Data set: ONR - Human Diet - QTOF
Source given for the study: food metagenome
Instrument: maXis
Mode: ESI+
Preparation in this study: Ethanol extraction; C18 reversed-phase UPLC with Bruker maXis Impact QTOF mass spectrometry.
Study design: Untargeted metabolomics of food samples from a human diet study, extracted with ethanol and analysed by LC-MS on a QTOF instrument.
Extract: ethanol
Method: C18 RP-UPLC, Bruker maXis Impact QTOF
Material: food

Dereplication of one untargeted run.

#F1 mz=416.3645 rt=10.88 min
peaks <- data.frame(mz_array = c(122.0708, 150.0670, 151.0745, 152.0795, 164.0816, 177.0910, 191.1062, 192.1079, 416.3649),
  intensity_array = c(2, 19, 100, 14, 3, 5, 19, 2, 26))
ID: Unassigned.

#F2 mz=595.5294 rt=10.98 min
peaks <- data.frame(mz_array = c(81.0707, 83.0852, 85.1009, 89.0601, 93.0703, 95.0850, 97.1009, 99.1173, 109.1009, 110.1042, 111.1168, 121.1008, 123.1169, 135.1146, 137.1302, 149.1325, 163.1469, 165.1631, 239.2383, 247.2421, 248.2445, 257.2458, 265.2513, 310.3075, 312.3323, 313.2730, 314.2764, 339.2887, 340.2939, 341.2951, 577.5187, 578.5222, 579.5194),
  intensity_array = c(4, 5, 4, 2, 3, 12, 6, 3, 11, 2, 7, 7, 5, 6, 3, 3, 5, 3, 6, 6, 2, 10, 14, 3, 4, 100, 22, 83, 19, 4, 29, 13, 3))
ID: Ion formula probably C37H71O5+.
Fragment ions: m/z 81.0707 C6H9+ | m/z 83.0852 C6H11+ | m/z 85.1009 C6H13+ | m/z 95.0850 C7H11+ | m/z 97.1009 C7H13+ | m/z 109.1009 C8H13+ | m/z 111.1168 C8H15+ | m/z 121.1008 C9H13+ | m/z 123.1169 C9H15+ | m/z 163.1469 C12H19+ | m/z 247.2421 C18H31+ | m/z 257.2458 C16H33O2+ | m/z 265.2513 C18H33O+ | m/z 313.2730 C19H37O3+ | m/z 339.2887 C21H39O3+ | m/z 577.5187 C37H69O4+

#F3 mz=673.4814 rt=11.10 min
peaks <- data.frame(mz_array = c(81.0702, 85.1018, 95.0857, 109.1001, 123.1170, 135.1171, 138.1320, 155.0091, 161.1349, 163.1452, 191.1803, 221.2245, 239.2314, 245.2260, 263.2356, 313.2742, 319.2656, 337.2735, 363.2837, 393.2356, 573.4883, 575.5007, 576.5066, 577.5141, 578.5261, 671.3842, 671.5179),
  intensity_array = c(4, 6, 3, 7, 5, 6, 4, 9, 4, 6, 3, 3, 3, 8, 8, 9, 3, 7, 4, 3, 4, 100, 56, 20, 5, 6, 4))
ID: Ion C37H70O8P+, likely [M+H]+ of C37H69O8P; structure open. Class: Glycerophospholipids. Estimated probability 0.98.
Fragment ions: m/z 85.1018 C6H13+ | m/z 109.1001 C8H13+ | m/z 123.1170 C9H15+ | m/z 135.1171 C10H15+ | m/z 155.0091 C3H8O5P+ | m/z 245.2260 C18H29+ | m/z 263.2356 C18H31O+ | m/z 313.2742 C19H37O3+ | m/z 337.2735 C21H37O3+ | m/z 575.5007 C37H67O4+ | m/z 576.5066 C37H68O4+• | m/z 577.5141 C37H69O4+

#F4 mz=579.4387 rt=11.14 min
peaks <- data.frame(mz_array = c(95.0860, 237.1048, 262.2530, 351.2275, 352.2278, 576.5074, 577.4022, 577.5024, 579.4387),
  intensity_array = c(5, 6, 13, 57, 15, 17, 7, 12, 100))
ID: Not annotated.

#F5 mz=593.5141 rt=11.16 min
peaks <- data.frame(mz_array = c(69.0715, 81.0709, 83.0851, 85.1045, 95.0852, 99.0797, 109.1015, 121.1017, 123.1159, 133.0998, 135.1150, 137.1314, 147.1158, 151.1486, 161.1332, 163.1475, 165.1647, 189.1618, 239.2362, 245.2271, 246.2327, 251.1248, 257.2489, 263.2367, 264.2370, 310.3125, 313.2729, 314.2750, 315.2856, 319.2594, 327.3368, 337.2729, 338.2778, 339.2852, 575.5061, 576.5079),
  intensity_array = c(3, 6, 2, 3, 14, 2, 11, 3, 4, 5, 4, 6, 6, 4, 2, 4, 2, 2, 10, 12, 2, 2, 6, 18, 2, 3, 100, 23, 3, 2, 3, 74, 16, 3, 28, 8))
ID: Ion C37H69O5+, likely [M+H]+ of C37H68O5; structure open. Class: Glycerolipids. Estimated probability 1.00.
Fragment ions: m/z 95.0852 C7H11+ | m/z 109.1015 C8H13+ | m/z 133.0998 C10H13+ | m/z 137.1314 C10H17+ | m/z 147.1158 C11H15+ | m/z 239.2362 C16H31O+ | m/z 245.2271 C18H29+ | m/z 263.2367 C18H31O+ | m/z 313.2729 C19H37O3+ | m/z 337.2729 C21H37O3+

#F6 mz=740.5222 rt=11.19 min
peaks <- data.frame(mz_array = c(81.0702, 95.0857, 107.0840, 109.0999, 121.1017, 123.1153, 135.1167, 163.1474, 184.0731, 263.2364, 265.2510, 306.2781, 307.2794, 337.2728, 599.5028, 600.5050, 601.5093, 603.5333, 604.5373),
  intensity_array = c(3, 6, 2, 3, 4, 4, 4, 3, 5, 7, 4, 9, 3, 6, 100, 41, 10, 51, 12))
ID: [M+H]+ of PE 36:4, C41H74NO8P (rule-based lipid annotation).
Fragment ions: m/z 95.0857 C7H11+ | m/z 123.1153 C9H15+ | m/z 263.2364 C18H31O+ | m/z 265.2510 C18H33O+ | m/z 306.2781 C20H36NO+ | m/z 337.2728 C21H37O3+ | m/z 599.5028 C39H67O4+ | m/z 603.5333 C39H71O4+

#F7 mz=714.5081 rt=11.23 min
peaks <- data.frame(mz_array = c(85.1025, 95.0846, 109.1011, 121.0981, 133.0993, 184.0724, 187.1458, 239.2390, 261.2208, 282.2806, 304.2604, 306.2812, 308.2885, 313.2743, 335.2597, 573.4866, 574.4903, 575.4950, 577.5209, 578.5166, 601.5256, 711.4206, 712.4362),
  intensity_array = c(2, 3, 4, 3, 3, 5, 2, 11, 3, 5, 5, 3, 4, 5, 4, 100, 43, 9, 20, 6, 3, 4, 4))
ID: Fragments are those of a phosphatidylethanolamine. Mass fits PE 34:3, C39H72NO8P, as [M+H]+. Sum composition; the individual chains are not resolved.
Fragment ions: m/z 304.2604 C20H34NO+ | m/z 573.4866 C37H65O4+

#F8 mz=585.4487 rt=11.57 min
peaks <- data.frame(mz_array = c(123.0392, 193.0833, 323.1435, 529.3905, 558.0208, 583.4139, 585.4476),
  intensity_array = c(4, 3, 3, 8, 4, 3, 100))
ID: No annotation.

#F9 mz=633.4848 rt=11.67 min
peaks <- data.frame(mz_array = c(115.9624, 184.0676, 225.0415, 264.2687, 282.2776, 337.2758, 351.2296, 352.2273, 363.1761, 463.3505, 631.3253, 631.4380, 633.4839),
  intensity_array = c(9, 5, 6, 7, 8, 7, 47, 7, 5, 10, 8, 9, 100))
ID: Unassigned.

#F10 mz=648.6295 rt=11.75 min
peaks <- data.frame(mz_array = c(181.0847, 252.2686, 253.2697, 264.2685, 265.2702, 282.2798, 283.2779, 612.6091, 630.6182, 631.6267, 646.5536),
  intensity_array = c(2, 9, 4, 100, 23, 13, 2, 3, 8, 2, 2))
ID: Cer 18:1;O2/24:1, C42H81NO3, [M+H]+; ceramide by its class-specific fragments. Double-bond positions are not determined.
Fragment ions: m/z 252.2686 C17H34N+ | m/z 264.2685 C18H34N+ | m/z 282.2798 C18H36NO+ | m/z 630.6182 C42H80NO2+

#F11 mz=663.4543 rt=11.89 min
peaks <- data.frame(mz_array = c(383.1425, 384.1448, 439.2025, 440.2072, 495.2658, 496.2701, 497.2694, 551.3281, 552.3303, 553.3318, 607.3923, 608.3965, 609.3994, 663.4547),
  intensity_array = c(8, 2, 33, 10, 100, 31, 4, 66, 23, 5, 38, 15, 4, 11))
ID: C42H63O4P, seen as [M+H]+. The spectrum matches Tris(2,4-di-tert-butylphenyl)phosphate, CC(C)(C)c1ccc(OP(=O)(Oc2ccc(C(C)(C)C)cc2C(C)(C)C)Oc2ccc(C(C)(C)C)cc2C(C)(C)C)c(C(C)(C)C)c1 (MSI level 2). (Organic acids and derivatives > Organic phosphoric acids and derivatives).
Fragment ions: m/z 439.2025 C26H32O4P+ | m/z 495.2658 C30H40O4P+ | m/z 551.3281 C34H48O4P+ | m/z 607.3923 C38H56O4P+ | m/z 663.4547 precursor

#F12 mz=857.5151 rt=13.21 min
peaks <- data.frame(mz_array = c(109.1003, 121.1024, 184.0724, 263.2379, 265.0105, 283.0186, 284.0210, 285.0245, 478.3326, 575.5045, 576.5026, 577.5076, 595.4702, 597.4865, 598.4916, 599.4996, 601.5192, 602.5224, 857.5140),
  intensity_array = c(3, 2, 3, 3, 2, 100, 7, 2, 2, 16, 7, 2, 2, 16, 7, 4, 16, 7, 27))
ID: Ion C43H79NaO13P+, likely [M+Na]+ of C43H79O13P; structure open. Class: Glycerophospholipids. Estimated probability 0.98.
Fragment ions: m/z 575.5045 C37H67O4+ | m/z 601.5192 C39H69O4+ | m/z 857.5140 precursor

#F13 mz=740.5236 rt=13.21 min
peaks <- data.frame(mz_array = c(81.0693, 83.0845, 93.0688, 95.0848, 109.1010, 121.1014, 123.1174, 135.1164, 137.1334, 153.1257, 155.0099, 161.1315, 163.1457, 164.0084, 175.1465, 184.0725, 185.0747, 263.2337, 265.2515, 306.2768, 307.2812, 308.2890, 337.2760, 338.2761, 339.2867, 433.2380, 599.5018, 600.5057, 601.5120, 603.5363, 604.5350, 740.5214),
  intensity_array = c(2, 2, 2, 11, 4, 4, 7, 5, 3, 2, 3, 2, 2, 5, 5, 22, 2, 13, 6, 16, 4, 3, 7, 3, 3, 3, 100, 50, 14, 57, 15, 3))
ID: The ion is C41H75NO8P+. Class: Glycerophospholipids. Estimated probability 1.00.
Fragment ions: m/z 95.0848 C7H11+ | m/z 121.1014 C9H13+ | m/z 123.1174 C9H15+ | m/z 135.1164 C10H15+ | m/z 175.1465 C13H19+ | m/z 184.0725 C5H15NO4P+ | m/z 265.2515 C18H33O+ | m/z 306.2768 C20H36NO+ | m/z 599.5018 C39H67O4+ | m/z 600.5057 C35H71NO4P+ | m/z 603.5363 C39H71O4+ | m/z 740.5214 precursor
